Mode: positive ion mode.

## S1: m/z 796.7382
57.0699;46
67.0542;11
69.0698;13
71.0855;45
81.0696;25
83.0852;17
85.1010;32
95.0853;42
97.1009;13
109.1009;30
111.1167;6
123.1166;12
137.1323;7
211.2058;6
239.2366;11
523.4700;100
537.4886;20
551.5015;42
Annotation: [M+NH4]+ of TG 46:0, C49H94O6 (rule-based lipid annotation). Only the total of carbons and double bonds is known. tR 1544 s. Collision energy 30.

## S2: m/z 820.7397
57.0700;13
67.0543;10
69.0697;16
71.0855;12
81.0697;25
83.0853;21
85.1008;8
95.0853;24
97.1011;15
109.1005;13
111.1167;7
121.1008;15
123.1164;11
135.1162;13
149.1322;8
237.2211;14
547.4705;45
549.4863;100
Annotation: triacylglycerol; TG 48:2; C51H94O6; [M+NH4]+. Only the total of carbons and double bonds is known. tR 1543 s. Collision energy 30.

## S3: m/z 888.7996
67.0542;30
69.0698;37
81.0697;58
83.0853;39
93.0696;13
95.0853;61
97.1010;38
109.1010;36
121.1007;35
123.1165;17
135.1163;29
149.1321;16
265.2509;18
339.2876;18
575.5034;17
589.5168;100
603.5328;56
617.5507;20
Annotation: triacylglycerol; TG 53:3; C56H102O6; [M+NH4]+. Sum composition; the individual chains are not resolved. tR 1539 s. Collision energy 30.

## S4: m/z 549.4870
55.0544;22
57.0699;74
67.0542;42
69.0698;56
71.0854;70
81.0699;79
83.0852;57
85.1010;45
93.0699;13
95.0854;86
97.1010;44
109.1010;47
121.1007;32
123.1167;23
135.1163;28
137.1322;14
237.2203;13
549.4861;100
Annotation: Ion formula C35H65O4+; adduct and structure open. tR 1542 s. Collision energy 30.

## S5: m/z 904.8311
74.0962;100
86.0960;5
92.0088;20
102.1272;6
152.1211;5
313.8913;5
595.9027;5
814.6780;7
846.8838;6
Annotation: Ion formula C57H110NO6+; adduct and structure open. tR 1542 s. Collision energy 30.

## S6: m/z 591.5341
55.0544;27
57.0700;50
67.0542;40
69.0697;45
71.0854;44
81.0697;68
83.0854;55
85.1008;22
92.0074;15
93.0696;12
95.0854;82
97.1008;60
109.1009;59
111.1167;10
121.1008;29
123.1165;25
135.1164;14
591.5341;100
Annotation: Ion formula C38H71O4+; adduct and structure open. tR 1543 s. Collision energy 30.

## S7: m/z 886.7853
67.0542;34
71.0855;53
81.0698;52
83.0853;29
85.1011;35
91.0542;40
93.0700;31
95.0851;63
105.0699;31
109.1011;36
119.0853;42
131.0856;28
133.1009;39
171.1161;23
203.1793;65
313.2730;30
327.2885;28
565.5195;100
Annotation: Best ion formula, uncertain: C56H104NO6+. tR 1542 s. Collision energy 30.

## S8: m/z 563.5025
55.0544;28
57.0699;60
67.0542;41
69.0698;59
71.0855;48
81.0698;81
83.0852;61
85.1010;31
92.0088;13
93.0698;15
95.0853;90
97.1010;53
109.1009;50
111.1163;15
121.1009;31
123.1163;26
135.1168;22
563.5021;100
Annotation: Ion formula C36H67O4+; adduct and structure open. tR 1542 s. Collision energy 30.

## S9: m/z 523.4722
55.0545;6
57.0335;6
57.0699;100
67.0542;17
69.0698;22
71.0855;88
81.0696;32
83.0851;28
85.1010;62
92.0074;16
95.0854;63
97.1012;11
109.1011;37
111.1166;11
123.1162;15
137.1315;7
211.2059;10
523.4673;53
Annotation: Formula only (level 4): ion C33H63O4+; adduct uncertain. tR 1543 s. Collision energy 30.

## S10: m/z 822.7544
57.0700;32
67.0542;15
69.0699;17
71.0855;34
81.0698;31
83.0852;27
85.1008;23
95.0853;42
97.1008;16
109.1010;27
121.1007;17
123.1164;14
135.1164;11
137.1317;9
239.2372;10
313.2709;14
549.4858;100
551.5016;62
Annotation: Level 3: TG 48:1 | C51H96O6 | [M+NH4]+. tR 1543 s. Collision energy 30.

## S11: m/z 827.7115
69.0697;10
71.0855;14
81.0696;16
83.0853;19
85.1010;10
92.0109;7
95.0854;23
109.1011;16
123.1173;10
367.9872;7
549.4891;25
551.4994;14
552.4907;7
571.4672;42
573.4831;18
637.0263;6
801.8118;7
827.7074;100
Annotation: C51H96NaO6+; most likely C51H96O6 as [M+Na]+. No structure assigned. tR 1539 s. Collision energy 30.

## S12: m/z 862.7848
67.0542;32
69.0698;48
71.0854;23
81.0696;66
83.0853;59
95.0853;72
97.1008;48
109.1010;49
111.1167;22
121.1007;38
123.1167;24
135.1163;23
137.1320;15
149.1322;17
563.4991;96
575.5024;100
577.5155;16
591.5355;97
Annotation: Level 3: TG 51:2 | C54H100O6 | [M+NH4]+. tR 1542 s. Collision energy 30.

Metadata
Source: Mus musculus
Mass spectrometer: Thermo Q Exactive Orbitrap
This injection: treatment: branched-chain fatty acid mix (iso-FA 16:0, iso-FA 17:0, anteiso-FA 17:0); material: differentiated adipocytes (cultured cells); dose: 100 uM; strain: 3T3-L1; time: 96 h; genotype: wild type
Study: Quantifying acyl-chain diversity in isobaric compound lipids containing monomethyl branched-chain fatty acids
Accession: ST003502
